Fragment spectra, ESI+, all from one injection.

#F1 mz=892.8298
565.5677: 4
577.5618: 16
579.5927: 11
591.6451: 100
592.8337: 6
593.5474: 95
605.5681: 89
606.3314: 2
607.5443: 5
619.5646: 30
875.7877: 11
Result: Tentative composition C56H110NO6+. Retention time: 28.9 min.
Peak assignments: 619.5646 = C40H75O4+; 593.5474 = C38H73O4+; 591.6451 = C41H83O+

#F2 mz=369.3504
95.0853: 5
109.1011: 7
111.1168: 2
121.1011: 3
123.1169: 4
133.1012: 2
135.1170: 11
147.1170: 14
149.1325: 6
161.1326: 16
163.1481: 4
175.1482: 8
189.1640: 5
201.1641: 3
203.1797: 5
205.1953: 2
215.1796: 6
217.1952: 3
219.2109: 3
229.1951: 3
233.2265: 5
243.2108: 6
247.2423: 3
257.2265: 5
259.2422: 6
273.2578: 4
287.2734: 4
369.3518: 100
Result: Composition C27H45+; not identified further. Class: Steroids and steroid derivatives. Confidence 1.00. Retention time: 28.9 min.
Peak assignments: 369.3518 = precursor; 287.2734 = C21H35+ (loss of C6H10); 273.2578 = C20H33+ (loss of C7H12); 259.2422 = C19H31+; 257.2265 = C19H29+; 247.2423 = C18H31+; 243.2108 = C18H27+; 233.2265 = C17H29+; 229.1951 = C17H25+; 219.2109 = C16H27+; 217.1952 = C16H25+; 215.1796 = C16H23+; 205.1953 = C15H25+; 203.1797 = C15H23+; 201.1641 = C15H21+; 189.1640 = C14H21+; 175.1482 = C13H19+; 163.1481 = C12H19+; 161.1326 = C12H17+; 149.1325 = C11H17+; 147.1170 = C11H15+; 135.1170 = C10H15+; 133.1012 = C10H13+; 123.1169 = C9H15+; 121.1011 = C9H13+; 111.1168 = C8H15+; 109.1011 = C8H13+; 95.0853 = C7H11+

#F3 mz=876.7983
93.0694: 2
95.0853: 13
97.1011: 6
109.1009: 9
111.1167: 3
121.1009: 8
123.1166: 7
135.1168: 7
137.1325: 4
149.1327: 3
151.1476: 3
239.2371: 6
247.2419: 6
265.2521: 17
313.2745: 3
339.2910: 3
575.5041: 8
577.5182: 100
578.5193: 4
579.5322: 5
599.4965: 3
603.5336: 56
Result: Level 3: TG 52:2 | C55H102O6 | [M+NH4]+. Sum composition; the individual chains are not resolved. Retention time: 28.9 min.
Peak assignments: 603.5336 = C39H71O4+; 579.5322 = C37H71O4+; 577.5182 = C37H69O4+; 575.5041 = C37H67O4+; 265.2521 = C18H33O+; 247.2419 = C18H31+; 239.2371 = C16H31O+; 135.1168 = C10H15+; 123.1166 = C9H15+; 121.1009 = C9H13+; 109.1009 = C8H13+; 97.1011 = C7H13+; 95.0853 = C7H11+

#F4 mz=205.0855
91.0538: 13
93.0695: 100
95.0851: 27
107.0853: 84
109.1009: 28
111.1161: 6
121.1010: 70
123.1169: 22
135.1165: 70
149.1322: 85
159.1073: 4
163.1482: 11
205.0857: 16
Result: Composition C12H13O3+; not identified further. Confidence 0.97. Retention time: 29.0 min.
Peak assignments: 205.0857 = precursor; 121.1010 = C9H13+ (loss of C3O3); 107.0853 = C8H11+ (loss of C4H2O3); 93.0695 = C7H9+; 91.0538 = C7H7+

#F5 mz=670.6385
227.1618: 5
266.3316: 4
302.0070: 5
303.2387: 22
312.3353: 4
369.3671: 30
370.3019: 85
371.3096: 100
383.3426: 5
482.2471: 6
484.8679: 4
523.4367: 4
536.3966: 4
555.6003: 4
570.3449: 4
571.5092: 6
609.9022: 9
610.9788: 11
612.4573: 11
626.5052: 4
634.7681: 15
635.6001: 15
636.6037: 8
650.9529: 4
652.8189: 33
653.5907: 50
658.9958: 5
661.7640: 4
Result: Unknown. Retention time: 29.1 min.

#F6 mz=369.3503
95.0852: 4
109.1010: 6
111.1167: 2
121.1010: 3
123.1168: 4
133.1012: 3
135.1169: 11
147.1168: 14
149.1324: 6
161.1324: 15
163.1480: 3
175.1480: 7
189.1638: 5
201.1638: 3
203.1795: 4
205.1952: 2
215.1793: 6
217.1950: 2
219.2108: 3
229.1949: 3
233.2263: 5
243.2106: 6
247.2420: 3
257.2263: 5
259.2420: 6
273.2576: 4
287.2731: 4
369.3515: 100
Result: Composition C27H45+; not identified further. Class: Steroids and steroid derivatives. Confidence 1.00. Retention time: 29.1 min.
Peak assignments: 369.3515 = precursor; 287.2731 = C21H35+ (loss of C6H10); 273.2576 = C20H33+ (loss of C7H12); 259.2420 = C19H31+; 257.2263 = C19H29+; 247.2420 = C18H31+; 243.2106 = C18H27+; 233.2263 = C17H29+; 229.1949 = C17H25+; 219.2108 = C16H27+; 217.1950 = C16H25+; 215.1793 = C16H23+; 205.1952 = C15H25+; 203.1795 = C15H23+; 201.1638 = C15H21+; 189.1638 = C14H21+; 175.1480 = C13H19+; 163.1480 = C12H19+; 161.1324 = C12H17+; 149.1324 = C11H17+; 147.1168 = C11H15+; 135.1169 = C10H15+; 133.1012 = C10H13+; 123.1168 = C9H15+; 121.1010 = C9H13+; 111.1167 = C8H15+; 109.1010 = C8H13+; 95.0852 = C7H11+

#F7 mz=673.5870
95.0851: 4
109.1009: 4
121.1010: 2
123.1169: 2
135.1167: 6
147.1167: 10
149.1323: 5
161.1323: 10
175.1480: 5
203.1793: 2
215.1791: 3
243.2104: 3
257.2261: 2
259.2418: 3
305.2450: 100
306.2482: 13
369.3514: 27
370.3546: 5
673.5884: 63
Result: C45H78NaO2+; most likely C45H78O2 as [M+Na]+. No structure assigned. Confidence 0.97. Retention time: 29.1 min.
Peak assignments: 673.5884 = precursor; 369.3514 = C27H45+; 305.2450 = C18H34NaO2+; 175.1480 = C13H19+; 161.1323 = C12H17+; 149.1323 = C11H17+; 147.1167 = C11H15+; 135.1167 = C10H15+; 109.1009 = C8H13+

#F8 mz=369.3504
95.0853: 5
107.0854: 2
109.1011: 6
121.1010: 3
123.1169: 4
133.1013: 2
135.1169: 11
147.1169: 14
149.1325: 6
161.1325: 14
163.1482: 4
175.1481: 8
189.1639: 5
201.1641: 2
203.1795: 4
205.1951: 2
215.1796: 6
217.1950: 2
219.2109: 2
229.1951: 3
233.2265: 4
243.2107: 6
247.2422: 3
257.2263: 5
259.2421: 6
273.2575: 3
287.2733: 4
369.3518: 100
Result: Composition C27H45+; not identified further. Class: Steroids and steroid derivatives. Confidence 1.00. Retention time: 29.2 min.
Peak assignments: 369.3518 = precursor; 287.2733 = C21H35+ (loss of C6H10); 273.2575 = C20H33+ (loss of C7H12); 259.2421 = C19H31+; 257.2263 = C19H29+; 247.2422 = C18H31+; 243.2107 = C18H27+; 233.2265 = C17H29+; 229.1951 = C17H25+; 219.2109 = C16H27+; 217.1950 = C16H25+; 215.1796 = C16H23+; 205.1951 = C15H25+; 203.1795 = C15H23+; 201.1641 = C15H21+; 189.1639 = C14H21+; 175.1481 = C13H19+; 163.1482 = C12H19+; 161.1325 = C12H17+; 149.1325 = C11H17+; 147.1169 = C11H15+; 135.1169 = C10H15+; 133.1013 = C10H13+; 123.1169 = C9H15+; 121.1010 = C9H13+; 109.1011 = C8H13+; 107.0854 = C8H11+; 95.0853 = C7H11+

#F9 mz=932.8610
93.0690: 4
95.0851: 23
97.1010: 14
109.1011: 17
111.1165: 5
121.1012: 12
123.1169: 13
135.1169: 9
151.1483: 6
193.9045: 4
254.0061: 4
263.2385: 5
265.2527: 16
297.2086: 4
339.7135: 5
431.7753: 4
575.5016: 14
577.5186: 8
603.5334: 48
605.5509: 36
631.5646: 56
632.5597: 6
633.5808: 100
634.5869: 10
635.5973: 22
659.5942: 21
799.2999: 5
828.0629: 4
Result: triacylglycerol; TG 56:2; C59H110O6; [M+NH4]+. Only the total of carbons and double bonds is known. Retention time: 29.3 min.
Peak assignments: 659.5942 = C43H79O4+; 635.5973 = C41H79O4+; 633.5808 = C41H77O4+; 632.5597 = C40H74NO4+; 631.5646 = C41H75O4+; 605.5509 = C39H73O4+; 603.5334 = C39H71O4+; 577.5186 = C37H69O4+; 575.5016 = C37H67O4+; 265.2527 = C18H33O+; 151.1483 = C11H19+; 135.1169 = C10H15+; 123.1169 = C9H15+; 121.1012 = C9H13+; 111.1165 = C8H15+; 109.1011 = C8H13+; 97.1010 = C7H13+; 95.0851 = C7H11+

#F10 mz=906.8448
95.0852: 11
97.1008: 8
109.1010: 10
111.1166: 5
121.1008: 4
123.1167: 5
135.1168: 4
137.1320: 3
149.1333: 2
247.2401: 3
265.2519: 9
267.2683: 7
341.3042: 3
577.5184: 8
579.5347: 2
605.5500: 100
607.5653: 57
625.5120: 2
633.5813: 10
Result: triacylglycerol; TG 54:1; C57H108O6; [M+NH4]+. Retention time: 29.3 min.
Peak assignments: 633.5813 = C41H77O4+; 607.5653 = C39H75O4+; 605.5500 = C39H73O4+; 577.5184 = C37H69O4+; 267.2683 = C18H35O+; 265.2519 = C18H33O+; 123.1167 = C9H15+; 111.1166 = C8H15+; 109.1010 = C8H13+; 97.1008 = C7H13+; 95.0852 = C7H11+

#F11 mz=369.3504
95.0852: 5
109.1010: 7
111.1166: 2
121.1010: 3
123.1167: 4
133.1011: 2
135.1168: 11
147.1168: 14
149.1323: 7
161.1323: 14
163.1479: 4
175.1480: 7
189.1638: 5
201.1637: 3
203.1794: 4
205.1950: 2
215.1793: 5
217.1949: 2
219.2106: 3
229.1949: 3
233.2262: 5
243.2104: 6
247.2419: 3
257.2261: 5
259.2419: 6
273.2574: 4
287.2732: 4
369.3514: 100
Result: Composition C27H45+; not identified further. Class: Steroids and steroid derivatives. Confidence 1.00. Retention time: 29.4 min.
Peak assignments: 369.3514 = precursor; 287.2732 = C21H35+ (loss of C6H10); 273.2574 = C20H33+ (loss of C7H12); 259.2419 = C19H31+; 257.2261 = C19H29+; 247.2419 = C18H31+; 243.2104 = C18H27+; 233.2262 = C17H29+; 229.1949 = C17H25+; 219.2106 = C16H27+; 217.1949 = C16H25+; 215.1793 = C16H23+; 205.1950 = C15H25+; 203.1794 = C15H23+; 201.1637 = C15H21+; 189.1638 = C14H21+; 175.1480 = C13H19+; 163.1479 = C12H19+; 161.1323 = C12H17+; 149.1323 = C11H17+; 147.1168 = C11H15+; 135.1168 = C10H15+; 133.1011 = C10H13+; 123.1167 = C9H15+; 121.1010 = C9H13+; 111.1166 = C8H15+; 109.1010 = C8H13+; 95.0852 = C7H11+

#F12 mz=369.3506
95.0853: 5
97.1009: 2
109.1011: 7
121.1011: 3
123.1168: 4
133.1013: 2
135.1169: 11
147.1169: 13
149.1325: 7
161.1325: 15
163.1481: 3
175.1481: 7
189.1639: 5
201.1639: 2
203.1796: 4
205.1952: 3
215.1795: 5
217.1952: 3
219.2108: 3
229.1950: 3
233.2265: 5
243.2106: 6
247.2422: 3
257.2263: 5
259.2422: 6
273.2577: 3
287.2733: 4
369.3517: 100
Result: Composition C27H45+; not identified further. Class: Steroids and steroid derivatives. Confidence 1.00. Retention time: 29.6 min.
Peak assignments: 369.3517 = precursor; 287.2733 = C21H35+ (loss of C6H10); 273.2577 = C20H33+ (loss of C7H12); 259.2422 = C19H31+; 257.2263 = C19H29+; 247.2422 = C18H31+; 243.2106 = C18H27+; 233.2265 = C17H29+; 229.1950 = C17H25+; 219.2108 = C16H27+; 217.1952 = C16H25+; 215.1795 = C16H23+; 205.1952 = C15H25+; 203.1796 = C15H23+; 201.1639 = C15H21+; 189.1639 = C14H21+; 175.1481 = C13H19+; 163.1481 = C12H19+; 161.1325 = C12H17+; 149.1325 = C11H17+; 147.1169 = C11H15+; 135.1169 = C10H15+; 133.1013 = C10H13+; 123.1168 = C9H15+; 121.1011 = C9H13+; 109.1011 = C8H13+; 97.1009 = C7H13+; 95.0853 = C7H11+

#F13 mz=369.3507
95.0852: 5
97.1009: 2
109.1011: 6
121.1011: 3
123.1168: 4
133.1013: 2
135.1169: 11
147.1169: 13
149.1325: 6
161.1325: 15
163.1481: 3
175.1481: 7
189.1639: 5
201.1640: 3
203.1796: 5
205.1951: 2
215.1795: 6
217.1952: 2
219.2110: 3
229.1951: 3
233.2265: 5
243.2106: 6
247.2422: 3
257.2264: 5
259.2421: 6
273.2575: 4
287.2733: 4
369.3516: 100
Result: Composition C27H45+; not identified further. Confidence 1.00. Retention time: 29.8 min.
Peak assignments: 369.3516 = precursor; 287.2733 = C21H35+ (loss of C6H10); 273.2575 = C20H33+ (loss of C7H12); 259.2421 = C19H31+; 257.2264 = C19H29+; 247.2422 = C18H31+; 243.2106 = C18H27+; 233.2265 = C17H29+; 229.1951 = C17H25+; 219.2110 = C16H27+; 217.1952 = C16H25+; 215.1795 = C16H23+; 205.1951 = C15H25+; 203.1796 = C15H23+; 201.1640 = C15H21+; 189.1639 = C14H21+; 175.1481 = C13H19+; 163.1481 = C12H19+; 161.1325 = C12H17+; 149.1325 = C11H17+; 147.1169 = C11H15+; 135.1169 = C10H15+; 133.1013 = C10H13+; 123.1168 = C9H15+; 121.1011 = C9H13+; 109.1011 = C8H13+; 97.1009 = C7H13+; 95.0852 = C7H11+

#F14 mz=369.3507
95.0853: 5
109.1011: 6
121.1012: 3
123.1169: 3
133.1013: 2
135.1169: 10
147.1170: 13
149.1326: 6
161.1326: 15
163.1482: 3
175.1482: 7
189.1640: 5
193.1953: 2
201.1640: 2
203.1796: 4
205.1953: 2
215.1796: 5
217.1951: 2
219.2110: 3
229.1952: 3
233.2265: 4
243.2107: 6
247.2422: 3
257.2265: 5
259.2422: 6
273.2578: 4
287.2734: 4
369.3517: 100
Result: Composition C27H45+; not identified further. Class: Steroids and steroid derivatives. Confidence 1.00. Retention time: 29.9 min.
Peak assignments: 369.3517 = precursor; 287.2734 = C21H35+ (loss of C6H10); 273.2578 = C20H33+ (loss of C7H12); 259.2422 = C19H31+; 257.2265 = C19H29+; 247.2422 = C18H31+; 243.2107 = C18H27+; 233.2265 = C17H29+; 229.1952 = C17H25+; 219.2110 = C16H27+; 217.1951 = C16H25+; 215.1796 = C16H23+; 205.1953 = C15H25+; 203.1796 = C15H23+; 201.1640 = C15H21+; 193.1953 = C14H25+; 189.1640 = C14H21+; 175.1482 = C13H19+; 163.1482 = C12H19+; 161.1326 = C12H17+; 149.1326 = C11H17+; 147.1170 = C11H15+; 135.1169 = C10H15+; 133.1013 = C10H13+; 123.1169 = C9H15+; 121.1012 = C9H13+; 109.1011 = C8H13+; 95.0853 = C7H11+

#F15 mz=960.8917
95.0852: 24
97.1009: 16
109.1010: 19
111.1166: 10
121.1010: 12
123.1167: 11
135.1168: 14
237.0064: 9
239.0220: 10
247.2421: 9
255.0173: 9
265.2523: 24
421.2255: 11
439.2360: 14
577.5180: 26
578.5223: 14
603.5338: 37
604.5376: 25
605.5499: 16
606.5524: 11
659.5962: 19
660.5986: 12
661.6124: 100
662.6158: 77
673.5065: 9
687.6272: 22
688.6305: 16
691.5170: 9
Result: Lipid: TG 58:2 (C61H114O6, [M+NH4]+). Retention time: 30.0 min.
Peak assignments: 687.6272 = C45H83O4+; 661.6124 = C43H81O4+; 659.5962 = C43H79O4+; 605.5499 = C39H73O4+; 603.5338 = C39H71O4+; 577.5180 = C37H69O4+; 265.2523 = C18H33O+; 247.2421 = C18H31+; 135.1168 = C10H15+; 123.1167 = C9H15+; 121.1010 = C9H13+; 111.1166 = C8H15+; 109.1010 = C8H13+; 97.1009 = C7H13+; 95.0852 = C7H11+

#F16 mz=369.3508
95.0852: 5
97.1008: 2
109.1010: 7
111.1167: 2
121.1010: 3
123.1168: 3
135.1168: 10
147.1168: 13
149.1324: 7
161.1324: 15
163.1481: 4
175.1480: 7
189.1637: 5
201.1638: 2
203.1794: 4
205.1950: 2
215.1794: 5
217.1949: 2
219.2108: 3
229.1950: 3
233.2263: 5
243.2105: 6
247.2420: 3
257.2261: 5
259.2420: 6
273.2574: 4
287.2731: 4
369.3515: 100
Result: Composition C27H45+; not identified further. Class: Steroids and steroid derivatives. Confidence 1.00. Retention time: 30.1 min.
Peak assignments: 369.3515 = precursor; 287.2731 = C21H35+ (loss of C6H10); 273.2574 = C20H33+ (loss of C7H12); 259.2420 = C19H31+; 257.2261 = C19H29+; 247.2420 = C18H31+; 243.2105 = C18H27+; 233.2263 = C17H29+; 229.1950 = C17H25+; 219.2108 = C16H27+; 217.1949 = C16H25+; 215.1794 = C16H23+; 205.1950 = C15H25+; 203.1794 = C15H23+; 201.1638 = C15H21+; 189.1637 = C14H21+; 175.1480 = C13H19+; 163.1481 = C12H19+; 161.1324 = C12H17+; 149.1324 = C11H17+; 147.1168 = C11H15+; 135.1168 = C10H15+; 123.1168 = C9H15+; 121.1010 = C9H13+; 111.1167 = C8H15+; 109.1010 = C8H13+; 97.1008 = C7H13+; 95.0852 = C7H11+

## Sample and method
Organism or sample type: Homo sapiens
Study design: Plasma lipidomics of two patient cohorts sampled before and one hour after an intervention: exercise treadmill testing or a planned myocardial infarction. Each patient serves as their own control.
Method: LC-MS positive mode, Orbitrap Velos, CSH column
Material: plasma
Extract: modified Folch chloroform/methanol
Dataset: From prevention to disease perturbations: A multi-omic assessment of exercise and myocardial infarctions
